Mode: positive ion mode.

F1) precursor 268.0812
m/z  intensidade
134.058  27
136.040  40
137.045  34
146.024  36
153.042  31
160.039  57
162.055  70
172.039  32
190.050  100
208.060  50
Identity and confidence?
The ion is C12H14NO6+. (p = 1.00). tR 24 s.
Peaks:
136.040: C7H6NO2+
137.045: C4H9O5+
160.039: C9H6NO2+
162.055: C9H8NO2+
172.039: C10H6NO2+
190.050: C10H8NO3+
208.060: C10H10NO4+

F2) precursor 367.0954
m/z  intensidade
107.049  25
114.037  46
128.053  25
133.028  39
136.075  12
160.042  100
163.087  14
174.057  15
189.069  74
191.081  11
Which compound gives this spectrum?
Likely formula C16H18N2O6S ([M+H]+, ion C16H19N2O6S+). (p = 0.96). tR 25 s.
Peaks:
107.049: C7H7O+
114.037: C5H8NS+
128.053: C6H10NS+
133.028: C8H5O2+
136.075: C8H10NO+
160.042: C6H10NO2S+
163.087: C9H11N2O+
174.057: C7H12NO2S+
191.081: C10H11N2O2+

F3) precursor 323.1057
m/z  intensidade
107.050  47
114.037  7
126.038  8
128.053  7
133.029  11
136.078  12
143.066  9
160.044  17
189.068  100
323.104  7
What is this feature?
The ion is C15H19N2O4S+. (p = 0.99). tR 26 s.
Peaks:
107.050: C7H7O+
114.037: C5H8NS+
126.038: C6H8NS+
128.053: C6H10NS+
133.029: C8H5O2+
136.078: C5H14NOS+
160.044: C6H10NO2S+
189.068: C7H13N2O2S+
323.104: C15H19N2O4S+ (precursor)

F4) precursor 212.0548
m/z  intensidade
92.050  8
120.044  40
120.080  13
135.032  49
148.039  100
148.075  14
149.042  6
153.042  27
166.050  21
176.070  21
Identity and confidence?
Likely formula C9H9NO5 ([M+H]+, ion C9H10NO5+). (p = 1.00). tR 31 s.
Peaks:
92.050: C6H6N+
120.044: C7H6NO+
148.039: C8H6NO2+
166.050: C8H8NO3+
Candidates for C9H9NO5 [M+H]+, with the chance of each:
0.11 O=C(O)CNc1c(O)cccc1C(=O)O (in silico)
0.06 3-(carboxymethylamino)-2-hydroxybenzoic acid, O=C(O)CNc1cccc(C(=O)O)c1O
0.05 5-(carboxymethylamino)-2-hydroxybenzoic acid, O=C(O)CNc1ccc(O)c(C(=O)O)c1
0.78 something else

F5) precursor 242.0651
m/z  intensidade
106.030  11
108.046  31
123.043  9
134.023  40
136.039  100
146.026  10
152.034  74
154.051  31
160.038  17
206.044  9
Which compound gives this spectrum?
Likely formula C10H11NO6 ([M+H]+, ion C10H12NO6+). (p = 0.99). tR 42 s.
Peaks:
108.046: C6H6NO+
123.043: C7H7O2+
134.023: C7H4NO2+
136.039: C7H6NO2+
152.034: C7H6NO3+
154.051: C7H8NO3+
160.038: C9H6NO2+
206.044: C10H8NO4+
Candidates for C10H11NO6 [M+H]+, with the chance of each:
0.17 O=C(O)c1cc(NC(=O)C(O)CO)ccc1O (in silico)
0.83 something else

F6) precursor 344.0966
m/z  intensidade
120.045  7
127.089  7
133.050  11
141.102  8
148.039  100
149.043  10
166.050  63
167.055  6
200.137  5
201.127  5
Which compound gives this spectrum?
Likely formula C14H17NO9 ([M+H]+, ion C14H18NO9+). (p = 0.94). tR 139 s.
Peaks:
120.045: C7H6NO+
133.050: C5H9O4+
148.039: C8H6NO2+
166.050: C8H8NO3+

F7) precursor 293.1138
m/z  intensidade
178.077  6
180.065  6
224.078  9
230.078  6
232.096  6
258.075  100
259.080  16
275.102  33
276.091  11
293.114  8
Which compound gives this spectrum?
The ion is C14H17N2O5+. (p = 1.00). tR 166 s.
Peaks:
180.065: C9H10NO3+
232.096: C13H14NO3+
258.075: C14H12NO4+
275.102: C14H15N2O4+
293.114: C14H17N2O5+ (precursor)

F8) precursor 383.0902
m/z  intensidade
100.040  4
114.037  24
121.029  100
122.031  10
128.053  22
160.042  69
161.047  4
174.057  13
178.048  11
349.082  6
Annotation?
Likely formula C16H18N2O7S ([M+H]+, ion C16H19N2O7S+). Likely class: Carboxylic acids and derivatives. (p = 0.97). tR 181 s.
Peaks:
114.037: C5H8NS+
121.029: C7H5O2+
128.053: C6H10NS+
160.042: C6H10NO2S+
174.057: C7H12NO2S+
Candidates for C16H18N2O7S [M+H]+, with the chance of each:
0.22 CC1(C)SC(C(NC(=O)C(=O)c2ccc(O)cc2)C(=O)O)NC1C(=O)O (in silico)
0.78 something else

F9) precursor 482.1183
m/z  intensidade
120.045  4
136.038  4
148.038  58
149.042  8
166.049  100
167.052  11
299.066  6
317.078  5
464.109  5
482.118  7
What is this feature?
Precursor ion composition C22H15F3N7O3+; no structure assigned. tR 192 s.
Peaks:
464.109: C22H13F3N7O2+
482.118: C22H15F3N7O3+ (precursor)

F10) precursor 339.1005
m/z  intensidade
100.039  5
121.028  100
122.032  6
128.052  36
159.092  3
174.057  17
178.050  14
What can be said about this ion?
Likely formula C15H18N2O5S ([M+H]+, ion C15H19N2O5S+). (p = 0.94). tR 193 s.
Peaks:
100.039: C4H6NO2+
121.028: C7H5O2+
128.052: C6H10NS+
174.057: C7H12NO2S+
178.050: C9H8NO3+
Candidates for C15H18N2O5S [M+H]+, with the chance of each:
0.12 CC1(C)SC(CNC(=O)C(=O)c2ccc(O)cc2)NC1C(=O)O (in silico)
0.04 CC1(C)SC(C(C=O)NC(=O)c2ccccc2O)NC1C(=O)O (in silico)
0.84 something else

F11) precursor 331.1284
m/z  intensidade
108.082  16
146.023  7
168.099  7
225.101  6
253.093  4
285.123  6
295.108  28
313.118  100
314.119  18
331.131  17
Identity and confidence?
Likely formula C17H18N2O5 ([M+H]+, ion C17H19N2O5+). (p = 0.97). tR 197 s.
Peaks:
108.082: C7H10N+
225.101: C14H13N2O+
285.123: C16H17N2O3+
295.108: C17H15N2O3+
313.118: C17H17N2O4+
331.131: C17H19N2O5+ (precursor)

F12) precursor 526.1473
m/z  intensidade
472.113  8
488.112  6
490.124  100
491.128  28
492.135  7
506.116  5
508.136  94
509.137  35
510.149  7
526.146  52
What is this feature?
Precursor ion composition C24H19F3N7O4+; no structure assigned. tR 197 s.
Peaks:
472.113: C24H13F3N7O+
490.124: C24H15F3N7O2+
508.136: C24H17F3N7O3+
526.146: C24H19F3N7O4+ (precursor)

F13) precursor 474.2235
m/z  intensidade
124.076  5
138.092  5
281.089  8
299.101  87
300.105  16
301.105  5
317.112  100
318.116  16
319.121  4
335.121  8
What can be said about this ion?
The ion is C24H32N3O7+. (p = 0.96). tR 205 s.
Peaks:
124.076: C7H10NO+
138.092: C8H12NO+
299.101: C16H15N2O4+
317.112: C16H17N2O5+
335.121: C16H19N2O6+

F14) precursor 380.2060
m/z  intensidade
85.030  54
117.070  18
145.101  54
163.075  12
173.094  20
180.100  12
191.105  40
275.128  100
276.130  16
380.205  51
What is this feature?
Likely formula C20H29NO6 ([M+H]+, ion C20H30NO6+). (p = 0.94). tR 213 s.
Peaks:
85.030: C4H5O2+
117.070: C9H9+
145.101: C11H13+
163.075: C10H11O2+
180.100: C10H14NO2+
191.105: C12H15O2+
275.128: C16H19O4+
380.205: C20H30NO6+ (precursor)
Candidates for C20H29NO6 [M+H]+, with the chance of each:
0.12 CC(Cc1ccc(C(C)C(=O)O)cc1)C(=O)OC(CC(=O)[O-])C[N+](C)(C)C (in silico)
0.06 CC(Cc1ccc(C(C)C(=O)OC(CC(=O)[O-])C[N+](C)(C)C)cc1)C(=O)O (in silico)
0.82 something else

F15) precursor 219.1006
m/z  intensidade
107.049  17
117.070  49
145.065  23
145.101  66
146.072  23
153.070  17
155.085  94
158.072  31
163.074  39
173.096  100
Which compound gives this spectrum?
Likely formula C13H14O3 ([M+H]+, ion C13H15O3+). (p = 0.99). tR 244 s.
Peaks:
107.049: C7H7O+
117.070: C9H9+
145.065: C10H9O+
145.101: C11H13+
153.070: C12H9+
155.085: C12H11+
163.074: C10H11O2+
173.096: C12H13O+
Candidates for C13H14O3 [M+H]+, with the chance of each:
0.13 2-(2-methyl-3-oxo-1,2-dihydroinden-5-yl)propanoic acid, CC1Cc2ccc(C(C)C(=O)O)cc2C1=O
0.87 something else

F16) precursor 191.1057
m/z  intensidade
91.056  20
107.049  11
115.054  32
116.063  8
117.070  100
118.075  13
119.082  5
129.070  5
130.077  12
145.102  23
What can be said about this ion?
The ion is C12H15O2+. (p = 1.00). tR 244 s.
Peaks:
107.049: C7H7O+
115.054: C9H7+
117.070: C9H9+
129.070: C10H9+
145.102: C11H13+

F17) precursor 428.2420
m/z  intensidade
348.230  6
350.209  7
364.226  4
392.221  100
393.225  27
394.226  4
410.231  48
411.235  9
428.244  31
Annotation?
The ion is C25H34NO5+. (p = 0.99). tR 269 s.
Peaks:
348.230: C24H30NO+
350.209: C23H28NO2+
392.221: C25H30NO3+
410.231: C25H32NO4+
428.244: C25H34NO5+ (precursor)
Candidates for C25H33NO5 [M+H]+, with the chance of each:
0.18 Cytochalasin Z11, C=C1C(C)C2C(Cc3ccccc3)NC(=O)C2(O)C(C=CCC(C)C(=O)C(C)O)C1O
0.03 Cytochalasin Z15E, CC(=O)C(O)C(C)CC=CC1C2OC2(C)C(C)C2C(Cc3ccccc3)NC(=O)C12O
0.79 something else

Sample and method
Species: Homo sapiens
MS platform: impact
Treatment: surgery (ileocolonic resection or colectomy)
Clinical group: ulcerative colitis
Material: feces
Data set: SEED Grants - IBD Fecal
Keywords: GNPS, IBD, Fecal, Metabolomics
